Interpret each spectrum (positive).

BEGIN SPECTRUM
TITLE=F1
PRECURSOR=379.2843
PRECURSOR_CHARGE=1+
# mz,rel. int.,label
123.0441,100,C7H7O2+
123.0806,8,C8H11O+
135.1164,7,C10H15+
137.0577,11,
153.0905,8,C9H13O2+
177.1279,8,C12H17O+
323.1496,7,
333.2748,10,
361.2784,16,
377.2664,8,
END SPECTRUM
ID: The ion is C23H39O4+. Confidence 0.97. It comes off at 7.1 min.

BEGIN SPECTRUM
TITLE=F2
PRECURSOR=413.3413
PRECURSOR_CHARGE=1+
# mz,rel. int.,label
95.0849,24,C7H11+
121.1008,20,C9H13+
133.1004,19,C10H13+
147.1168,21,C11H15+
151.0748,100,C9H11O2+
161.1331,18,C12H17+
175.1477,16,C13H19+
191.1064,25,C12H15O2+
215.1804,23,
413.3401,30,C28H45O2+ precursor
END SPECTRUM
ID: The ion is C28H45O2+. Confidence 0.98. It comes off at 7.2 min.

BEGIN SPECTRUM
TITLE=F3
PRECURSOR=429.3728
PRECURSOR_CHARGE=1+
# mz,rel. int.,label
109.1004,4,
137.0954,6,C9H13O+
163.0755,3,
165.0909,100,C10H13O2+
166.0947,10,
205.1241,3,
END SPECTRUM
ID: The ion is C29H49O2+. Class: Prenol lipids. Confidence 0.99. It comes off at 7.4 min.

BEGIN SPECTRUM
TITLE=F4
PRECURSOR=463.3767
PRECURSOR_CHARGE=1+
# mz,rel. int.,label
149.0956,10,C10H13O+
163.1113,9,C11H15O+
165.0904,100,C10H13O2+
166.0943,10,
177.0908,16,C11H13O2+
191.1068,11,C12H15O2+
203.1055,9,C13H15O2+
205.1221,14,C13H17O2+
427.3571,16,C29H47O2+ (2 H2O lost)
461.3586,9,
END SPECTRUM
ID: Ion C29H51O4+, likely [M+H]+ of C29H50O4; structure open. Class: Prenol lipids. Confidence 0.96. It comes off at 8.2 min.
Possible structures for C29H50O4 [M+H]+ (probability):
Cc1c(C)c2c(c(C)c1O)CCC(C)(CCCC(C)CCCC(C)(O)CCCC(C)(C)O)O2: 0.22
Cc1c(C)c2c(c(C)c1O)CCC(C)(CCCC(C)CC(O)CC(C)CCCC(C)(C)O)O2: 0.05
CC1=C(C)C(=O)C(CCC(C)(O)CCCC(C)CCCC(C)CCCC(C)CO)=C(C)C1=O: 0.04
none of these: 0.69

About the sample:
Species: Mus musculus
MS platform: maXis
Preparation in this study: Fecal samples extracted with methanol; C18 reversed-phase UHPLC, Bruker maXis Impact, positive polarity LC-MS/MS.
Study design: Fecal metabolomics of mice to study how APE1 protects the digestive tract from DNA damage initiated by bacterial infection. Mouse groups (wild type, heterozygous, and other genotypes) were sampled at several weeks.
Material: feces
Method: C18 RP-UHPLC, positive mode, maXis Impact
Extract: methanol
Study: SEED Mouse Fecal
Tags: mouse, fecal, SEED
MassIVE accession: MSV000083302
